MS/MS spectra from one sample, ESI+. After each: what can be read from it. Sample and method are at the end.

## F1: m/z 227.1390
ions = {227.1393: (6167, "C11H19N2O3+ (precursor)"), 210.1494: 441, 209.1288: (4949, "C11H17N2O2+ (H2O lost)"), 191.1178: (645, "C11H15N2O+ (2 H2O lost)"), 181.1334: (807, "C10H17N2O+ (CH2O2 lost)"), 177.1026: (1427, "C10H13N2O+ (CH6O2 lost)"), 149.1075: (1033, "C9H13N2+ (C2H6O3 lost)"), 114.0916: (1151, "C6H12NO+"), 114.0554: (1279, "C5H8NO2+"), 86.0970: (10000, "C5H12N+"), 86.0607: (983, "C4H8NO+"), 84.0814: (1106, "C5H10N+"), 72.0814: (440, "C4H10N+"), 70.0658: (487, "C4H8N+")}
ID: C11H19N2O3+; most likely C11H18N2O3 as [M+H]+. No structure assigned. Class: Carboxylic acids and derivatives. Confidence 0.93. RT 5.5 min.
Chance of each structure for C11H18N2O3 [M+H]+: 0.07 CC(C)CC1NC(=O)C2C(O)CCN2C1=O; 0.06 cyclo(L-Leu-L-4-Hyp), CC(C)CC1NC(=O)C2CC(O)CN2C1=O; 0.04 CC(C)CC1N=C(O)C2CCC(O)N2C1=O; 0.83 other

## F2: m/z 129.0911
ions = {129.0912: (10000, "C7H13O2+ (precursor)"), 112.1125: 181, 87.0447: (1183, "C4H7O2+ (C3H6 lost)"), 85.0654: (1216, "C5H9O+ (C2H4O lost)"), 84.0814: 164, 84.0450: 201, 69.0706: (317, "C5H9+ (C2H4O2 lost)"), 57.0707: (3623, "C4H9+ (C3H4O2 lost)"), 55.9352: 566, 55.0550: (184, "C4H7+ (C3H6O2 lost)")}
ID: The ion is C7H13O2+. Confidence 0.99. RT 5.5 min.
Chance of each structure for C7H14O3 [M+H-H2O]+: 0.18 2-hydroxyethyl 3-methylbutanoate, CC(C)CC(=O)OCCO; 0.82 other

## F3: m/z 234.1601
ions = {234.1603: (4644, "C13H20N3O+ (precursor)"), 217.1338: (2673, "C13H17N2O+ (NH3 lost)"), 141.1024: (981, "C7H13N2O+ (C6H7N lost)"), 134.0602: (1088, "C8H8NO+"), 132.0445: (917, "C8H6NO+"), 120.0447: (10000, "C7H6NO+"), 98.0969: (5249, "C6H12N+"), 86.0970: 350, 84.0814: (442, "C5H10N+")}
ID: C13H20N3O+; most likely C13H19N3O as [M+H]+. No structure assigned. Confidence 0.92. RT 5.5 min.

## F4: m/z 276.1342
ions = {259.1080: (3667, "C14H15N2O3+ (NH3 lost)"), 258.0960: 471, 244.0610: 597, 241.0988: 363, 231.1131: (7227, "C13H15N2O2+ (CH3NO lost)"), 186.0919: (1095, "C12H12NO+ (C2H6N2O2 lost)"), 120.0811: (10000, "C8H10N+"), 91.0548: (410, "C7H7+"), 86.0970: (820, "C5H12N+"), 84.0814: (413, "C5H10N+"), 84.0449: (1769, "C4H6NO+")}
ID: The ion is C14H18N3O3+. Class: Carboxylic acids and derivatives. Confidence 1.00. RT 5.6 min.
Chance of each structure for C14H17N3O3 [M+H]+: 0.30 Cyclo(S-Phe-S-Gln), NC(=O)CCC1NC(=O)C(Cc2ccccc2)NC1=O; 0.70 other

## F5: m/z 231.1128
ions = {231.1122: (2786, "C13H15N2O2+ (precursor)"), 213.1961: 1765, 196.1699: 663, 186.0915: (4270, "C12H12NO+ (CH3NO lost)"), 120.0811: (10000, "C8H10N+"), 119.0729: 406, 114.0923: 347, 103.1232: 338, 100.0761: (556, "C5H10NO+"), 86.0972: 2520, 84.0814: (806, "C5H10N+"), 84.0450: (3604, "C4H6NO+"), 72.0814: (1215, "C4H10N+"), 70.0659: 378}
ID: The ion is C13H15N2O2+. Class: Carboxylic acids and derivatives. Confidence 1.00. RT 5.6 min.

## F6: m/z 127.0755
ions = {127.0757: (3103, "C7H11O2+ (precursor)"), 110.0243: 351, 109.1015: 481, 109.0653: (3635, "C7H9O+ (H2O lost)"), 97.0291: (417, "C5H5O2+ (C2H6 lost)"), 84.0814: 421, 81.0705: (10000, "C6H9+ (CH2O2 lost)"), 79.0549: (1131, "C6H7+ (CH4O2 lost)"), 69.0343: 314, 67.9357: 411, 67.0550: 336}
ID: C7H11O2+; most likely C7H10O2 as [M+H]+. No structure assigned. Confidence 0.93. RT 5.6 min.
Chance of each structure for C7H10O2 [M+H]+: 0.15 CC1CC(C)C(=O)C1=O; 0.11 1-Cyclohexene-1-carboxylic acid, O=C(O)C1=CCCCC1; 0.05 3,4-Dimethyl-1,2-cyclopentanedione, CC1CC(=O)C(=O)C1C; 0.05 3-Methyl-1,2-cyclohexanedione, CC1CCCC(=O)C1=O; 0.03 3,3-dimethylcyclopentane-1,2-dione, CC1(C)CCC(=O)C1=O; 0.61 other

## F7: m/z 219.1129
ions = {219.1134: (1920, "C12H15N2O2+ (precursor)"), 202.0865: (2036, "C12H12NO2+ (NH3 lost)"), 201.1026: (640, "C12H13N2O+ (H2O lost)"), 184.0759: (1213, "C12H10NO+ (H2O + NH3 lost)"), 183.0919: (1077, "C12H11N2+ (2 H2O lost)"), 173.1076: (503, "C11H13N2+ (CH2O2 lost)"), 160.0759: (6670, "C10H10NO+ (C2H5NO lost)"), 158.0966: (966, "C11H12N+ (CH3NO2 lost)"), 156.0810: (1215, "C11H10N+ (CH5NO2 lost)"), 130.0654: (10000, "C9H8N+ (C3H7NO2 lost)")}
ID: C12H15N2O2+; most likely C12H14N2O2 as [M+H]+. No structure assigned. Confidence 0.97. RT 5.6 min.
Chance of each structure for C12H14N2O2 [M+H]+: 0.12 2-amino-4-(1H-indol-3-yl)butanoic acid, NC(CCc1c[nH]c2ccccc12)C(=O)O; 0.88 other

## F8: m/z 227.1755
ions = {227.1755: (10000, "C12H23N2O2+ (precursor)"), 210.1491: (8018, "C12H20NO2+ (NH3 lost)"), 142.0866: (646, "C7H12NO2+ (C5H11N lost)"), 126.0917: (474, "C7H12NO+"), 99.0809: (1281, "C6H11O+"), 98.0969: (2612, "C6H12N+"), 86.0971: (2224, "C5H12N+"), 84.0814: (398, "C5H10N+"), 69.0706: (612, "C5H9+")}
ID: The ion is C12H23N2O2+. Confidence 0.98. RT 5.6 min.

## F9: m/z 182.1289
ions = {182.1290: (5078, "C9H16N3O+ (precursor)"), 140.1184: (462, "C7H14N3+ (C2H2O lost)"), 123.0919: (5796, "C7H11N2+ (C2H5NO lost)"), 114.0917: (10000, "C6H12NO+ (C3H4N2 lost)"), 72.0815: (1533, "C4H10N+"), 72.0451: (519, "C3H6NO+")}
ID: The ion is C9H16N3O+. Confidence 1.00. RT 5.6 min.

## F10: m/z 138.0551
ions = {138.0552: (10000, "C7H8NO2+ (precursor)"), 128.9507: 282, 124.0395: (6167, "C6H6NO2+ (CH2 lost)"), 121.0890: 194, 121.0651: 4197, 120.0448: 246, 110.0607: (298, "C6H8NO+ (CO lost)"), 106.0292: (344, "C6H4NO+ (CH4O lost)"), 96.0449: (6016, "C5H6NO+ (C2H2O lost)"), 93.0706: 223, 82.0657: (297, "C5H8N+ (C2O2 lost)"), 78.0345: (251, "C5H4N+ (C2H4O2 lost)"), 69.0343: (684, "C4H5O+ (C3H3NO lost)"), 55.9351: 200}
ID: The ion is C7H8NO2+. Class: Pyridines and derivatives. Confidence 1.00. RT 5.7 min.

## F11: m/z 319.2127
ions = {319.2130: (7637, "C17H27N4O2+ (precursor)"), 302.1861: 485, 234.1599: 411, 220.1446: (767, "C12H18N3O+ (C5H9NO lost)"), 203.1180: (3928, "C12H15N2O+"), 171.1493: 322, 134.0602: (693, "C8H8NO+"), 132.0440: 303, 120.0446: (654, "C7H6NO+"), 100.0761: (10000, "C5H10NO+"), 84.0813: (408, "C5H10N+")}
ID: The ion is C17H27N4O2+. Another ion of the same compound would help confirm this. Confidence 0.94. RT 5.7 min.

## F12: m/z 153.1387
ions = {153.1387: (10000, "C9H17N2+ (precursor)"), 136.1122: (2458, "C9H14N+ (NH3 lost)"), 135.1166: 265, 135.0919: 715, 123.0921: (281, "C7H11N2+ (C2H6 lost)"), 111.9687: 411, 110.0841: 451, 109.1018: (328, "C8H13+ (CH4N2 lost)"), 97.0653: 549, 95.0859: (261, "C7H11+ (C2H6N2 lost)"), 86.0970: (928, "C5H12N+ (C4H5N lost)"), 84.0814: (438, "C5H10N+ (C4H7N lost)"), 80.0502: (626, "C5H6N+ (C4H11N lost)"), 69.0706: (265, "C5H9+ (C4H8N2 lost)")}
ID: The ion is C9H17N2+. Confidence 1.00. RT 5.7 min.

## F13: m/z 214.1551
ions = {214.1552: (9956, "C10H20N3O2+ (precursor)"), 197.1287: (679, "C10H17N2O2+ (NH3 lost)"), 172.1444: (1381, "C8H18N3O+ (C2H2O lost)"), 155.1181: (10000, "C8H15N2O+ (C2H5NO lost)"), 154.1340: (648, "C8H16N3+ (C2H4O2 lost)"), 143.0604: 583, 127.0868: (532, "C6H11N2O+ (C4H9NO lost)"), 100.0762: (9629, "C5H10NO+"), 86.0970: 305, 72.0815: (530, "C4H10N+"), 70.0659: 367}
ID: C10H20N3O2+; most likely C10H19N3O2 as [M+H]+. No structure assigned. Confidence 0.85. RT 5.7 min.

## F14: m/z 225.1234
ions = {225.1244: (708, "C11H17N2O3+ (precursor)"), 207.1494: 551, 197.1287: (3872, "C10H17N2O2+ (CO lost)"), 193.0974: (637, "C10H13N2O2+ (CH4O lost)"), 169.1336: (528, "C9H17N2O+ (C2O2 lost)"), 129.0661: (4102, "C5H9N2O2+ (C6H8O lost)"), 86.0970: (10000, "C5H12N+"), 84.0450: (5688, "C4H6NO+"), 69.0706: (1022, "C5H9+")}
ID: The ion is C11H17N2O3+. Confidence 1.00. RT 5.7 min.

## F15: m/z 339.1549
ions = {293.1508: (1398, "C15H21N2O4+ (CH2O2 lost)"), 192.1023: (612, "C11H14NO2+"), 166.0863: (1346, "C9H12NO2+"), 146.0814: (8467, "C6H12NO3+"), 128.0708: (679, "C6H10NO2+"), 120.0812: (721, "C8H10N+"), 116.0710: (839, "C5H10NO2+"), 114.0917: (547, "C6H12NO+"), 102.0552: (450, "C4H8NO2+"), 100.0762: (10000, "C5H10NO+"), 86.0971: (1007, "C5H12N+"), 84.0815: (1044, "C5H10N+"), 82.0658: (503, "C5H8N+"), 70.0658: (654, "C4H8N+")}
ID: C16H23N2O6+; most likely C16H22N2O6 as [M+H]+. No structure assigned. Class: Carboxylic acids and derivatives. Confidence 0.97. RT 5.7 min.

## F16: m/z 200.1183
ions = {200.1186: (7217, "C12H14N3+ (precursor)"), 182.0808: 375, 169.0764: (1995, "C11H9N2+ (CH5N lost)"), 159.0919: (10000, "C10H11N2+ (C2H3N lost)"), 157.1337: 326, 132.0812: (884, "C9H10N+ (C3H4N2 lost)"), 112.0761: 1202, 100.0762: 383, 86.0971: 798, 84.0815: (1150, "C5H10N+"), 72.0814: 357, 70.0659: (944, "C4H8N+"), 69.0707: 332}
ID: The ion is C12H14N3+. Confidence 0.98. RT 5.7 min.

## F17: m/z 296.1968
ions = {296.1972: (10000, "C15H26N3O3+ (precursor)"), 264.1705: 579, 237.1599: (1096, "C13H21N2O2+ (C2H5NO lost)"), 183.1129: (288, "C9H15N2O2+"), 166.0864: (5850, "C9H12NO2+"), 138.0551: (1068, "C7H8NO2+"), 114.0917: (5537, "C6H12NO+"), 86.0970: (266, "C5H12N+"), 72.0815: (737, "C4H10N+"), 72.0450: (333, "C3H6NO+")}
ID: C15H26N3O3+; most likely C15H25N3O3 as [M+H]+. No structure assigned. Confidence 0.95. RT 5.7 min.

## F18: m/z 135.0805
ions = {135.0809: (6648, "C9H11O+ (precursor)"), 117.0703: (2947, "C9H9+ (H2O lost)"), 109.0651: (533, "C7H9O+ (C2H2 lost)"), 107.0860: (10000, "C8H11+ (CO lost)"), 107.0498: (960, "C7H7O+ (C2H4 lost)"), 105.0704: (666, "C8H9+ (CH2O lost)"), 93.0704: (5754, "C7H9+ (C2H2O lost)"), 91.0546: (2318, "C7H7+ (C2H4O lost)"), 79.0549: (5553, "C6H7+ (C3H4O lost)"), 69.0706: (497, "C5H9+ (C4H2O lost)"), 67.0550: (908, "C5H7+ (C4H4O lost)"), 55.0551: (461, "C4H7+ (C5H4O lost)"), 55.0187: (1759, "C3H3O+ (C6H8 lost)"), 53.0394: (461, "C4H5+ (C5H6O lost)")}
ID: The ion is C9H11O+. Confidence 1.00. RT 5.7 min.

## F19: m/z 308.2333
ions = {308.2331: (10000, "C17H30N3O2+ (precursor)"), 290.2220: 349, 264.1713: (202, "C14H22N3O2+ (C3H8 lost)"), 223.1443: (4153, "C12H19N2O2+ (C5H11N lost)"), 205.1341: (1282, "C12H17N2O+"), 177.1385: (197, "C11H17N2+"), 114.0916: (316, "C6H12NO+"), 100.0758: (218, "C5H10NO+"), 95.0605: (206, "C5H7N2+"), 86.0970: (3645, "C5H12N+"), 84.0813: (546, "C5H10N+"), 72.0815: (331, "C4H10N+"), 70.0658: (333, "C4H8N+"), 69.0704: (181, "C5H9+")}
ID: The ion is C17H30N3O2+. Confidence 0.97. RT 5.8 min.

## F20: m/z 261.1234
ions = {261.1237: (7075, "C14H17N2O3+ (precursor)"), 215.1182: (10000, "C13H15N2O+ (CH2O2 lost)"), 204.0659: (548, "C11H10NO3+ (C3H7N lost)"), 175.0869: (1185, "C10H11N2O+ (C4H6O2 lost)"), 160.0760: (1094, "C10H10NO+"), 158.0603: (4236, "C10H8NO+"), 136.0759: (1693, "C8H10NO+"), 130.0652: (757, "C9H8N+"), 128.0706: (835, "C6H10NO2+"), 116.0710: (1802, "C5H10NO2+"), 86.0971: (1869, "C5H12N+"), 84.0813: (922, "C5H10N+"), 72.0814: (522, "C4H10N+"), 70.0659: (2463, "C4H8N+")}
ID: C14H17N2O3+; most likely C14H16N2O3 as [M+H]+. No structure assigned. Confidence 0.84. RT 5.8 min.
Chance of each structure for C14H16N2O3 [M+H]+: 0.13 CC1(C)NC(C(=O)O)CC12C(O)=Nc1ccccc12 (in silico); 0.05 CCC1NC(C(=O)O)CC12C(=O)Nc1ccccc12 (in silico); 0.82 other

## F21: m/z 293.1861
ions = {293.1859: (1138, "C16H25N2O3+ (precursor)"), 157.1337: (10000, "C8H17N2O+"), 98.0968: (2524, "C6H12N+"), 84.0813: (432, "C5H10N+")}
ID: The ion is C16H25N2O3+. Confidence 1.00. RT 5.8 min.

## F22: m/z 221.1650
ions = {221.1650: (6978, "C13H21N2O+ (precursor)"), 204.1385: (5146, "C13H18NO+ (NH3 lost)"), 120.0810: (1243, "C8H10N+"), 103.1234: (912, "C5H15N2+"), 91.0547: (1703, "C7H7+"), 86.0970: (10000, "C5H12N+")}
ID: The ion is C13H21N2O+. Class: Benzene and substituted derivatives. Confidence 1.00. RT 5.8 min.

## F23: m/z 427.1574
ions = {295.1151: (3276, "C10H19N2O8+"), 162.0412: 5264, 150.0776: 8276, 136.0619: 10000, 134.0814: (5938, "C5H12NO3+"), 116.0710: (646, "C5H10NO2+")}
ID: C16H23N6O8+; most likely C16H22N6O8 as [M+H]+. No structure assigned. Class: Purine nucleosides. Confidence 0.97. RT 5.8 min.
Chance of each structure for C16H22N6O8 [M+H]+: 0.15 COC(=O)C(NC(=O)Nc1ncnc2c1ncn2C1OC(CO)C(O)C1O)C(C)O (in silico); 0.06 CCC(O)C(NC(=O)Nc1ncnc2c1ncn2C1OC(CO)C(O)C1O)C(=O)O; 0.03 CC(O)C(C(=O)O)N(C)C(=O)Nc1ncnc2c1ncn2C1OC(CO)C(O)C1O (in silico); 0.76 other

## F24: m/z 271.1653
ions = {254.1500: 349, 253.1548: (10000, "C13H21N2O3+ (H2O lost)"), 239.1392: (2103, "C12H19N2O3+ (CH4O lost)"), 228.1709: 1283, 225.1714: 471, 223.1444: (720, "C12H19N2O2+ (CH4O2 lost)"), 221.1287: (1332, "C12H17N2O2+ (CH6O2 lost)"), 189.1025: 366, 179.1181: 307, 158.0928: 326, 141.0549: (811, "C7H9O3+"), 112.0873: 1107, 99.0922: (1643, "C5H11N2+"), 70.0658: (1749, "C4H8N+")}
ID: C13H23N2O4+; most likely C13H22N2O4 as [M+H]+. No structure assigned. Confidence 0.94. RT 5.8 min.

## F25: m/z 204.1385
ions = {204.1384: (7310, "C13H18NO+ (precursor)"), 186.0549: 459, 148.0757: (432, "C9H10NO+ (C4H8 lost)"), 144.0658: 345, 138.0551: 1091, 136.0758: (1436, "C8H10NO+ (C5H8 lost)"), 126.0553: 1218, 120.0811: (3384, "C8H10N+ (C5H8O lost)"), 91.0548: (3962, "C7H7+"), 86.0971: (10000, "C5H12N+"), 84.0815: (401, "C5H10N+"), 84.0449: (450, "C4H6NO+"), 69.0706: (2078, "C5H9+")}
ID: The ion is C13H18NO+. Class: Benzene and substituted derivatives. Confidence 0.99. RT 5.8 min.

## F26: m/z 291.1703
ions = {291.1707: (8218, "C16H23N2O3+ (precursor)"), 274.1437: 4380, 256.1333: (609, "C16H18NO2+ (H2O + NH3 lost)"), 231.1493: (1124, "C14H19N2O+ (C2H4O2 lost)"), 218.0814: (2808, "C12H12NO3+ (C4H11N lost)"), 214.1227: (2335, "C14H16NO+ (C2H7NO2 lost)"), 200.0711: 767, 146.0603: (435, "C9H8NO+"), 115.1233: (786, "C6H15N2+"), 98.0969: (10000, "C6H12N+"), 91.0218: 1277, 86.0970: (3704, "C5H12N+"), 84.0814: (3601, "C5H10N+"), 69.0706: 400}
ID: The ion is C16H23N2O3+. Confidence 0.98. RT 5.8 min.

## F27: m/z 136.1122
ions = {136.1122: (10000, "C9H14N+ (precursor)"), 119.0494: 222, 117.9599: 141, 108.0813: (125, "C7H10N+ (C2H4 lost)"), 94.0658: 106, 91.0548: (3086, "C7H7+ (C2H7N lost)"), 90.9481: 146, 80.0501: (1130, "C5H6N+ (C4H8 lost)"), 72.9377: 185, 69.0705: (128, "C5H9+ (C4H5N lost)"), 56.9655: 100, 55.9352: 235}
ID: The ion is C9H14N+. Possibly formed in the source. Confidence 1.00. RT 5.8 min.

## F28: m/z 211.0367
ions = {211.0369: (1632, "C6H12O6P+ (precursor)"), 193.0262: (572, "C6H10O5P+ (H2O lost)"), 113.0601: (3625, "C6H9O2+ (H3PO4 lost)"), 98.9846: (975, "H4O4P+"), 95.0496: (5903, "C6H7O+"), 85.0654: (1793, "C5H9O+"), 83.0497: (10000, "C5H7O+"), 67.0549: (985, "C5H7+")}
ID: The ion is C6H12O6P+. Confidence 0.98. RT 5.9 min.
Chance of each structure for C6H11O6P [M+H]+: 0.07 CC1OC2COP(=O)(O)OC2C1O; 0.07 CC1(O)COC2COP(=O)(O)OC21; 0.86 other

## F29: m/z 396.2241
ions = {307.1768: 361, 266.9946: 363, 227.1139: (3650, "C9H15N4O3+"), 209.1036: (1069, "C9H13N4O2+"), 181.1084: 303, 156.0768: (498, "C6H10N3O2+"), 142.1229: (939, "C8H16NO+"), 138.0664: (591, "C6H8N3O+"), 110.0717: (10000, "C5H8N3+"), 86.0970: (1339, "C5H12N+"), 84.0812: (436, "C5H10N+")}
ID: C18H30N5O5+; most likely C18H29N5O5 as [M+H]+. No structure assigned. Class: Polypeptides. Confidence 0.97. RT 5.9 min.

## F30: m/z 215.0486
ions = {215.0486: (1376, "C8H11N2O3S+ (precursor)"), 183.0224: (10000, "C7H7N2O2S+ (CH4O lost)"), 173.0381: (405, "C6H9N2O2S+ (C2H2O lost)"), 155.0274: (5918, "C6H7N2OS+ (C2H4O2 lost)"), 100.0397: (1478, "C4H6NO2+"), 82.0292: (880, "C4H4NO+")}
ID: C8H11N2O3S+; most likely C8H10N2O3S as [M+H]+. No structure assigned. Confidence 1.00. RT 5.9 min.
Chance of each structure for C8H10N2O3S [M+H]+: 0.10 methyl 2-(2-methylsulfanyl-6-oxo-1H-pyrimidin-5-yl)acetate, COC(=O)Cc1cnc(SC)[nH]c1=O; 0.03 methyl 2-(4-methoxypyrimidin-2-yl)sulfanylacetate, COC(=O)CSc1nccc(OC)n1; 0.87 other

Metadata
Organism or sample type: Caenorhabditis elegans
Acquired on: Q Exactive HF
Preparation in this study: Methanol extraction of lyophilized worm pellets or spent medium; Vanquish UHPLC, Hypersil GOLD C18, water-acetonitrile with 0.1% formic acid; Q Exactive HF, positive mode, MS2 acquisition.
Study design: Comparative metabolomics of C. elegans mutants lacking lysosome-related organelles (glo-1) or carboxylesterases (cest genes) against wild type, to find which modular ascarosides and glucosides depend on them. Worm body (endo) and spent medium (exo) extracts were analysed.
Sample: method: MS2 acquisition: top5; genotype: glo-1 null mutant; material: spent medium (exo-metabolome)
Study: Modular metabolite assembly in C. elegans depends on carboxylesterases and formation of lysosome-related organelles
